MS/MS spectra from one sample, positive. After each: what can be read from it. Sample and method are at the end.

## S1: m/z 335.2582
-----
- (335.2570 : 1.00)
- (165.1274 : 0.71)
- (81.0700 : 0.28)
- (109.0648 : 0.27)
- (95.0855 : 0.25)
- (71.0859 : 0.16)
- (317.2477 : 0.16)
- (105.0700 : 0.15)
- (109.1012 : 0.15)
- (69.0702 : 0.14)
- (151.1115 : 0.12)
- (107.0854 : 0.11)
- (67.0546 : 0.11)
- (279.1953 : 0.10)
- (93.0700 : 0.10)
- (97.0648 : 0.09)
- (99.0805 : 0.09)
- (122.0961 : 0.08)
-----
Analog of FA 18:4 ethyl ester; mass difference +30.0106, +CH2O. Ion C21H35O3+, neutral C21H34O3. The link is tentative. tR 8.1 min.
Peaks: 67.0546: C5H7+; 69.0702: C5H9+; 81.0700: C6H9+; 93.0700: C7H9+; 95.0855: C7H11+; 97.0648: C6H9O+; 99.0805: C6H11O+; 105.0700: C8H9+; 107.0854: C8H11+; 109.0648: C7H9O+; 109.1012: C8H13+; 151.1115: C10H15O+ (loss of C11H20O2); 165.1274: C11H17O+ (loss of C10H18O2); 335.2570: C21H35O3+ (precursor)

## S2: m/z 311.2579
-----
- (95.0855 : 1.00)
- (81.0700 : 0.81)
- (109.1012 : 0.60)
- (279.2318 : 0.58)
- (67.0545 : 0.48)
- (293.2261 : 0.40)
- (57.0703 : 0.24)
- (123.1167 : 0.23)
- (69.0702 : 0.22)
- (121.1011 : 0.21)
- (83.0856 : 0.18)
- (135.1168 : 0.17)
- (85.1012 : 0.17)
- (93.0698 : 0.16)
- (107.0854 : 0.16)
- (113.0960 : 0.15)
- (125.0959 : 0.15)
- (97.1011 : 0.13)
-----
Composition C19H35O3+; not identified further. Class: Fatty Acyls. tR 7.8 min.
Peaks: 57.0703: C4H9+; 67.0545: C5H7+; 69.0702: C5H9+; 81.0700: C6H9+; 83.0856: C6H11+; 85.1012: C6H13+; 93.0698: C7H9+; 95.0855: C7H11+; 97.1011: C7H13+; 107.0854: C8H11+; 109.1012: C8H13+; 113.0960: C7H13O+ (loss of C12H22O2); 121.1011: C9H13+ (loss of C10H22O3); 123.1167: C9H15+ (loss of C10H20O3); 125.0959: C8H13O+ (loss of C11H22O2); 135.1168: C10H15+ (loss of C9H20O3); 279.2318: C18H31O2+ (loss of CH4O)

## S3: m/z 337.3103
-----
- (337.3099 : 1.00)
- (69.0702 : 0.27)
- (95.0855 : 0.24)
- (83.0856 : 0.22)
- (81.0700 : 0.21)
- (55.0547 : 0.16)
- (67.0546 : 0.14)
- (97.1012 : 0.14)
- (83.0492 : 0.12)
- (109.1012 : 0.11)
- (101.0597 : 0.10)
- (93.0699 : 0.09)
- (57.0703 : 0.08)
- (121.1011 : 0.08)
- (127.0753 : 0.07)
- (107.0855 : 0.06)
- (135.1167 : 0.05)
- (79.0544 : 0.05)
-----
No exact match. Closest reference: FA 22:1 ([M+H]+ 339.3258), shifted by -2.0157 (-H2). That gives C22H40O2 ([M+H]+). Probably two fewer hydrogens (one more ring or double bond); the site is not known. tR 7.9 min.
Peaks: 55.0547: C4H7+; 57.0703: C4H9+; 67.0546: C5H7+; 69.0702: C5H9+; 79.0544: C6H7+; 81.0700: C6H9+; 83.0492: C5H7O+; 83.0856: C6H11+; 93.0699: C7H9+; 95.0855: C7H11+; 97.1012: C7H13+; 107.0855: C8H11+; 109.1012: C8H13+; 121.1011: C9H13+; 135.1167: C10H15+; 337.3099: C22H41O2+ (precursor)

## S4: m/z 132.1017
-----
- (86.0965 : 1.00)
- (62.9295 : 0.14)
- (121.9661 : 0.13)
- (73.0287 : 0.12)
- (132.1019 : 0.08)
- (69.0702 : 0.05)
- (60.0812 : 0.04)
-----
Ion C6H14NO2+, likely [M+H]+ of C6H13NO2; structure open. Class: Carboxylic acids and derivatives. tR 8.3 min.
Peaks: 69.0702: C5H9+ (loss of CH5NO2); 73.0287: C3H5O2+ (loss of C3H9N); 86.0965: C5H12N+ (loss of CH2O2); 132.1019: C6H14NO2+ (precursor)
Candidates for C6H13NO2 [M+H]+, with the chance of each: Leucine, CC(C)CC(N)C(=O)O (0.40); Isoleucine, CCC(C)C(N)C(=O)O (0.13); something else (0.47)

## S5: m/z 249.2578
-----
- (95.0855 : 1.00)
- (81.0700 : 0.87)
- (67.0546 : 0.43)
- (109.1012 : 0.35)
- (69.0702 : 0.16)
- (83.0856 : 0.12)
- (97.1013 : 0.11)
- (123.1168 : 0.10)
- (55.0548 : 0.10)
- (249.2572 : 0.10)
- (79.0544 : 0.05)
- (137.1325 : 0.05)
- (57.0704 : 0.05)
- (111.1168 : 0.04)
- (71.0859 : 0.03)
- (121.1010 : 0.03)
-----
Composition C18H33+; not identified further. tR 8.2 min.
Peaks: 55.0548: C4H7+ (loss of C14H26); 57.0704: C4H9+ (loss of C14H24); 67.0546: C5H7+ (loss of C13H26); 69.0702: C5H9+ (loss of C13H24); 79.0544: C6H7+ (loss of C12H26); 81.0700: C6H9+ (loss of C12H24); 83.0856: C6H11+ (loss of C12H22); 95.0855: C7H11+ (loss of C11H22); 97.1013: C7H13+ (loss of C11H20); 109.1012: C8H13+ (loss of C10H20); 123.1168: C9H15+ (loss of C9H18); 137.1325: C10H17+ (loss of C8H16); 249.2572: C18H33+ (precursor)

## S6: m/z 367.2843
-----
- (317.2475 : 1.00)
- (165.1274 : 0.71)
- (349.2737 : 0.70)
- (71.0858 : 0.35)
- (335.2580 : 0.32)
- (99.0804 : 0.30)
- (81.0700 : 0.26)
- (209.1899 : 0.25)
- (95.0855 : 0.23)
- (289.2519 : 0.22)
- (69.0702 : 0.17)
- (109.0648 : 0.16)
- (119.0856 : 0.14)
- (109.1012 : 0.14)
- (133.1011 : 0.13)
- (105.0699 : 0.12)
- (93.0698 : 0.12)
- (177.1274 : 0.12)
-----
Level 4: C22H39O4+. tR 7.7 min.
Peaks: 69.0702: C5H9+; 71.0858: C5H11+; 81.0700: C6H9+; 93.0698: C7H9+; 95.0855: C7H11+; 99.0804: C6H11O+; 105.0699: C8H9+; 109.0648: C7H9O+; 109.1012: C8H13+; 119.0856: C9H11+; 133.1011: C10H13+; 165.1274: C11H17O+; 177.1274: C12H17O+ (loss of C10H22O3); 209.1899: C14H25O+ (loss of C8H14O3); 289.2519: C20H33O+ (loss of C2H6O3); 317.2475: C21H33O2+ (loss of CH6O2); 335.2580: C21H35O3+ (loss of CH4O); 349.2737: C22H37O3+ (loss of H2O)

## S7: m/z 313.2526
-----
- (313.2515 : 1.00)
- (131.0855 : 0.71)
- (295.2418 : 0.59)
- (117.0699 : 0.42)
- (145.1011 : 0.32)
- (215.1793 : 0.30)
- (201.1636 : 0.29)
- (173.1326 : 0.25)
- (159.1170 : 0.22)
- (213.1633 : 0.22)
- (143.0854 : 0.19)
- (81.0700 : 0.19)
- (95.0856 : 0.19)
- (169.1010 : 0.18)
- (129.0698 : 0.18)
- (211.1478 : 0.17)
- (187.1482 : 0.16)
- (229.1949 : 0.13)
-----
Composition C22H33O+; not identified further. tR 8.0 min.
Peaks: 81.0700: C6H9+; 95.0856: C7H11+; 117.0699: C9H9+ (loss of C13H24O); 129.0698: C10H9+ (loss of C12H24O); 131.0855: C10H11+ (loss of C12H22O); 143.0854: C11H11+ (loss of C11H22O); 145.1011: C11H13+ (loss of C11H20O); 159.1170: C12H15+ (loss of C10H18O); 169.1010: C13H13+ (loss of C9H20O); 173.1326: C13H17+ (loss of C9H16O); 187.1482: C14H19+ (loss of C8H14O); 201.1636: C15H21+ (loss of C7H12O); 211.1478: C16H19+ (loss of C6H14O); 213.1633: C16H21+ (loss of C6H12O); 215.1793: C16H23+ (loss of C6H10O); 229.1949: C17H25+ (loss of C5H8O); 295.2418: C22H31+ (loss of H2O); 313.2515: C22H33O+ (precursor)

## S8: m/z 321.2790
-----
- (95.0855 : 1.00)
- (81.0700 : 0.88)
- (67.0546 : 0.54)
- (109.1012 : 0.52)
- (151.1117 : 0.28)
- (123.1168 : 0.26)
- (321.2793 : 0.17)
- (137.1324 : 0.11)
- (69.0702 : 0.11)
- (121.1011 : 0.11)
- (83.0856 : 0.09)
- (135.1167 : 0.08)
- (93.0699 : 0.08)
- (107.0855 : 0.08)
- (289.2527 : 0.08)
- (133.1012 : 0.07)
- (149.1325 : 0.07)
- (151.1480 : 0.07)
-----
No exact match. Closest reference: FA 18:3 methyl ester ([M+H]+ 293.2475), shifted by +28.0313 (+C2H4). Ion C21H37O2+, neutral C21H36O2. Most simply C2H4 more (chain two carbons longer, or two methyls), position undetermined. The link is tentative. tR 7.9 min.
Peaks: 67.0546: C5H7+; 69.0702: C5H9+; 81.0700: C6H9+; 83.0856: C6H11+; 93.0699: C7H9+; 95.0855: C7H11+; 107.0855: C8H11+; 109.1012: C8H13+; 121.1011: C9H13+; 123.1168: C9H15+ (loss of C12H22O2); 133.1012: C10H13+ (loss of C11H24O2); 135.1167: C10H15+ (loss of C11H22O2); 137.1324: C10H17+ (loss of C11H20O2); 149.1325: C11H17+ (loss of C10H20O2); 151.1117: C10H15O+ (loss of C11H22O); 151.1480: C11H19+ (loss of C10H18O2); 289.2527: C20H33O+ (loss of CH4O); 321.2793: C21H37O2+ (precursor)

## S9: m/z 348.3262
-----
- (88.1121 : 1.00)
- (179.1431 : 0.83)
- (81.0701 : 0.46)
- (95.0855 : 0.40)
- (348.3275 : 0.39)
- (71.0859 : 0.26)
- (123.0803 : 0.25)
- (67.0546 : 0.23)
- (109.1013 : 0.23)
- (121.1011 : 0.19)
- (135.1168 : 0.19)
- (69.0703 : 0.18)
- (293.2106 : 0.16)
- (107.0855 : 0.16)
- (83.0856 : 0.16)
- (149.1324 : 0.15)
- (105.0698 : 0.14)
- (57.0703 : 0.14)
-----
Composition C23H42NO+; not identified further. tR 8.2 min.
Peaks: 57.0703: C4H9+; 67.0546: C5H7+; 69.0703: C5H9+; 71.0859: C5H11+; 81.0701: C6H9+; 83.0856: C6H11+; 88.1121: C5H14N+; 95.0855: C7H11+; 105.0698: C8H9+; 107.0855: C8H11+; 109.1013: C8H13+; 121.1011: C9H13+; 123.0803: C8H11O+; 135.1168: C10H15+; 149.1324: C11H17+ (loss of C12H25NO); 179.1431: C12H19O+ (loss of C11H23N); 348.3275: C23H42NO+ (precursor)

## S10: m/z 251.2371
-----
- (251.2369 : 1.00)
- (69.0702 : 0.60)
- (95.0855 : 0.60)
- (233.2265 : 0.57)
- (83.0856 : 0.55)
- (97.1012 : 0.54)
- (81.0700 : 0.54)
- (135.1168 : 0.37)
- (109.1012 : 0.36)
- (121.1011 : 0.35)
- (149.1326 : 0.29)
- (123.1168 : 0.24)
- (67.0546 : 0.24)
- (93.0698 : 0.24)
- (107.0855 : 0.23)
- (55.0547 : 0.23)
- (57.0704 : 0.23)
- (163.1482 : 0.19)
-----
Composition C17H31O+; not identified further. tR 8.1 min.
Peaks: 55.0547: C4H7+ (loss of C13H24O); 57.0704: C4H9+ (loss of C13H22O); 67.0546: C5H7+ (loss of C12H24O); 69.0702: C5H9+ (loss of C12H22O); 81.0700: C6H9+ (loss of C11H22O); 83.0856: C6H11+ (loss of C11H20O); 93.0698: C7H9+ (loss of C10H22O); 95.0855: C7H11+ (loss of C10H20O); 97.1012: C7H13+ (loss of C10H18O); 107.0855: C8H11+ (loss of C9H20O); 109.1012: C8H13+ (loss of C9H18O); 121.1011: C9H13+ (loss of C8H18O); 123.1168: C9H15+ (loss of C8H16O); 135.1168: C10H15+ (loss of C7H16O); 149.1326: C11H17+ (loss of C6H14O); 163.1482: C12H19+ (loss of C5H12O); 233.2265: C17H29+ (loss of H2O); 251.2369: C17H31O+ (precursor)

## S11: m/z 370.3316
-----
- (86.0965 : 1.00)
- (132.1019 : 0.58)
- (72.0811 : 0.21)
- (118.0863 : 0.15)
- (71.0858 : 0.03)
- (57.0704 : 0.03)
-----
Ion C22H44NO3+, likely [M+H]+ of C22H43NO3; structure open. Class: Carboxylic acids and derivatives. tR 8.2 min.
Peaks: 72.0811: C4H10N+; 86.0965: C5H12N+; 118.0863: C5H12NO2+; 132.1019: C6H14NO2+
Candidates for C22H43NO3 [M+H]+, with the chance of each: Leu-C16:0, CCCCCCCCCCCCCCCC(=O)NC(CC(C)C)C(=O)O (0.30); N-Palmitoyl isoleucine, CCCCCCCCCCCCCCCC(=O)NC(C(=O)O)C(C)CC (0.09); something else (0.61)

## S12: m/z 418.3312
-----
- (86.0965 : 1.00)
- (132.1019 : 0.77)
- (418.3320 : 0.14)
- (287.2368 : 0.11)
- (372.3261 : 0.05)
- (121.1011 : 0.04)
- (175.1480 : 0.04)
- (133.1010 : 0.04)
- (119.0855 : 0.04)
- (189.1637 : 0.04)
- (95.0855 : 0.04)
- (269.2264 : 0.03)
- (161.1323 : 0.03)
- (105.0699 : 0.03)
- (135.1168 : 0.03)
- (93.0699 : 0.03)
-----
Ion C26H44NO3+, likely [M+H]+ of C26H43NO3; structure open. Class: Carboxylic acids and derivatives. tR 7.7 min.
Peaks: 86.0965: C5H12N+; 121.1011: C9H13+; 132.1019: C6H14NO2+; 133.1010: C10H13+; 175.1480: C13H19+; 287.2368: C20H31O+ (loss of C6H13NO2); 372.3261: C25H42NO+ (loss of CH2O2); 418.3320: C26H44NO3+ (precursor)

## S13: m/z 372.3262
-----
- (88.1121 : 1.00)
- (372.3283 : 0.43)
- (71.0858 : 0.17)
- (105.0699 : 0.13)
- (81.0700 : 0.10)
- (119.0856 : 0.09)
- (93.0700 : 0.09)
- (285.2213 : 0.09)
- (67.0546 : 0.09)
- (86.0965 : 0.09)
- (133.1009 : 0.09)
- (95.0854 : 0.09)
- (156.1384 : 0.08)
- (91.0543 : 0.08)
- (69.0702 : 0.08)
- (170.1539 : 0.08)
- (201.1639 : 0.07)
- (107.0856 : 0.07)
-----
Composition C25H42NO+; not identified further. Class: Fatty Acyls. tR 8.2 min.
Peaks: 67.0546: C5H7+; 69.0702: C5H9+; 71.0858: C5H11+; 81.0700: C6H9+; 86.0965: C5H12N+; 88.1121: C5H14N+; 91.0543: C7H7+; 93.0700: C7H9+; 95.0854: C7H11+; 105.0699: C8H9+; 107.0856: C8H11+; 119.0856: C9H11+; 133.1009: C10H13+; 156.1384: C9H18NO+; 170.1539: C10H20NO+; 201.1639: C15H21+ (loss of C10H21NO); 285.2213: C20H29O+ (loss of C5H13N); 372.3283: C25H42NO+ (precursor)
Candidates, with the chance of each: amylamine-C20:5, CCC=CCC=CCC=CCC=CCC=CCCCC(=O)NCCCCC as [M+H]+ (0.07); CCCCCNC(=O)CCCC=CCC=CCC=CC=CC(O)CCCCC as [M+H-H2O]+ (in silico) (0.06); something else (0.87)

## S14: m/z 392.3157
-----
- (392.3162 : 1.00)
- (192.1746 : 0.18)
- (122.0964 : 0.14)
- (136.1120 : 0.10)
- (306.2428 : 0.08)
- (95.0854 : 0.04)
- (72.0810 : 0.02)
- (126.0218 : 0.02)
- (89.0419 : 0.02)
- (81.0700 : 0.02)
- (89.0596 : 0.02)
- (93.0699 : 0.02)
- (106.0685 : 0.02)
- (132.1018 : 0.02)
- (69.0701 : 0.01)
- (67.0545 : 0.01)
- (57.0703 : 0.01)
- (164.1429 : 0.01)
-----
Composition C24H42NO3+; not identified further. tR 8.0 min.
Peaks: 57.0703: C4H9+; 67.0545: C5H7+; 69.0701: C5H9+; 72.0810: C4H10N+; 81.0700: C6H9+; 93.0699: C7H9+; 95.0854: C7H11+; 122.0964: C8H12N+; 132.1018: C6H14NO2+; 136.1120: C9H14N+; 164.1429: C11H18N+; 192.1746: C13H22N+; 306.2428: C19H32NO2+ (loss of C5H10O); 392.3162: C24H42NO3+ (precursor)

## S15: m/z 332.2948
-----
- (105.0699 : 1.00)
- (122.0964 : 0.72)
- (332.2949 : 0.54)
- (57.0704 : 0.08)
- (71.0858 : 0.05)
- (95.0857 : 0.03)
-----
Ion C22H38NO+, likely [M+H]+ of C22H37NO; structure open. Class: Fatty Acyls. tR 8.2 min.
Peaks: 57.0704: C4H9+; 71.0858: C5H11+; 105.0699: C8H9+; 122.0964: C8H12N+; 332.2949: C22H38NO+ (precursor)
Candidates for C22H37NO [M+H]+, with the chance of each: phenylethylamide 331, CCCCCCCCCCCCCC(=O)NCCc1ccccc1 (0.30); something else (0.70)

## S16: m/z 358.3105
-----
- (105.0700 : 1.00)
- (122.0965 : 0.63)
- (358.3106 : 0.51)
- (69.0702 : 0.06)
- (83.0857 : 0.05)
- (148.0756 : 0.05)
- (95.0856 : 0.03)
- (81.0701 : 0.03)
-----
Ion C24H40NO+, likely [M+H]+ of C24H39NO; structure open. tR 8.3 min.
Peaks: 69.0702: C5H9+; 83.0857: C6H11+; 105.0700: C8H9+; 122.0965: C8H12N+; 148.0756: C9H10NO+; 358.3106: C24H40NO+ (precursor)

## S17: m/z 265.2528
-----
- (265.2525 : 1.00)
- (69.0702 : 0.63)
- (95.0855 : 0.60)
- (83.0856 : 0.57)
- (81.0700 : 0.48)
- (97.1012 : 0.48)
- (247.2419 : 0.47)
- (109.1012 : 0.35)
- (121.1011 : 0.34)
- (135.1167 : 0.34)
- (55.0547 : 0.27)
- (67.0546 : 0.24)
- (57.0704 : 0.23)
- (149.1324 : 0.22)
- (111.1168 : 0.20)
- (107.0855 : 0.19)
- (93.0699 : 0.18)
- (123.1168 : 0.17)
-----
Composition C18H33O+; not identified further. Class: Fatty Acyls. tR 8.4 min.
Peaks: 55.0547: C4H7+; 57.0704: C4H9+; 67.0546: C5H7+ (loss of C13H26O); 69.0702: C5H9+ (loss of C13H24O); 81.0700: C6H9+ (loss of C12H24O); 83.0856: C6H11+ (loss of C12H22O); 93.0699: C7H9+ (loss of C11H24O); 95.0855: C7H11+ (loss of C11H22O); 97.1012: C7H13+ (loss of C11H20O); 107.0855: C8H11+ (loss of C10H22O); 109.1012: C8H13+ (loss of C10H20O); 111.1168: C8H15+ (loss of C10H18O); 121.1011: C9H13+ (loss of C9H20O); 123.1168: C9H15+ (loss of C9H18O); 135.1167: C10H15+ (loss of C8H18O); 149.1324: C11H17+ (loss of C7H16O); 247.2419: C18H31+ (loss of H2O); 265.2525: C18H33O+ (precursor)

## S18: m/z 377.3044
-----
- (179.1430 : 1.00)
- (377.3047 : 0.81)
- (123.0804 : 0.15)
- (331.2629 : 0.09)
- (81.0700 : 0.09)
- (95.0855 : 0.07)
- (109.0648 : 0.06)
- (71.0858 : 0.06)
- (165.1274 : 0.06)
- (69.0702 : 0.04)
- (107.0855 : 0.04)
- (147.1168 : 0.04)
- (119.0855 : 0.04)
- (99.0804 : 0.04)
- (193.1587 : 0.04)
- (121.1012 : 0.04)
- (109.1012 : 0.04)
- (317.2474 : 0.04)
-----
Ion C24H41O3+, likely [M+H]+ of C24H40O3; structure open. Class: Fatty Acyls. tR 8.3 min.
Peaks: 69.0702: C5H9+; 71.0858: C5H11+; 81.0700: C6H9+; 95.0855: C7H11+; 107.0855: C8H11+; 109.0648: C7H9O+; 119.0855: C9H11+; 123.0804: C8H11O+; 147.1168: C11H15+; 165.1274: C11H17O+; 179.1430: C12H19O+ (loss of C12H22O2); 331.2629: C22H35O2+ (loss of C2H6O); 377.3047: C24H41O3+ (precursor)
Candidates for C24H40O3 [M+H]+, with the chance of each: CCCCCc1oc(C=CCCCCCCCCC(=O)OCC)c(C)c1C (in silico) (0.16); something else (0.84)

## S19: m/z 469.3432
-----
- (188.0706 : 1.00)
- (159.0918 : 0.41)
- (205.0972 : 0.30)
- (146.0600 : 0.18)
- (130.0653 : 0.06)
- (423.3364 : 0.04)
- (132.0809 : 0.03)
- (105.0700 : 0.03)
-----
Ion C29H45N2O3+, likely [M+H]+ of C29H44N2O3; structure open. Class: Carboxylic acids and derivatives. tR 8.1 min.
Peaks: 130.0653: C9H8N+; 146.0600: C9H8NO+; 159.0918: C10H11N2+; 188.0706: C11H10NO2+; 205.0972: C11H13N2O2+; 423.3364: C28H43N2O+ (loss of CH2O2)

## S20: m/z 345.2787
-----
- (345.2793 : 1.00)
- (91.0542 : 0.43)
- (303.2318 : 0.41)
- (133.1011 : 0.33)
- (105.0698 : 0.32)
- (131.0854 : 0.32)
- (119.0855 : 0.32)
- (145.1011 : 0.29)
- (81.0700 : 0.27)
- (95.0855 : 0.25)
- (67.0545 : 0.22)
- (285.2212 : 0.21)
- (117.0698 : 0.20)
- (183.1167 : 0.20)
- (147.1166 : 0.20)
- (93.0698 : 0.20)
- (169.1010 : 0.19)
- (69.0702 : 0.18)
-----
Composition C23H37O2+; not identified further. tR 7.9 min.
Peaks: 67.0545: C5H7+; 69.0702: C5H9+; 81.0700: C6H9+; 91.0542: C7H7+; 93.0698: C7H9+; 95.0855: C7H11+; 105.0698: C8H9+; 117.0698: C9H9+; 119.0855: C9H11+; 131.0854: C10H11+; 133.1011: C10H13+; 145.1011: C11H13+; 147.1166: C11H15+ (loss of C12H22O2); 169.1010: C13H13+ (loss of C10H24O2); 183.1167: C14H15+ (loss of C9H22O2); 285.2212: C20H29O+ (loss of C3H8O); 303.2318: C20H31O2+ (loss of C3H6); 345.2793: C23H37O2+ (precursor)

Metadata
Source given for the study: environmental samples
Mass spectrometer: Q Exactive
Method: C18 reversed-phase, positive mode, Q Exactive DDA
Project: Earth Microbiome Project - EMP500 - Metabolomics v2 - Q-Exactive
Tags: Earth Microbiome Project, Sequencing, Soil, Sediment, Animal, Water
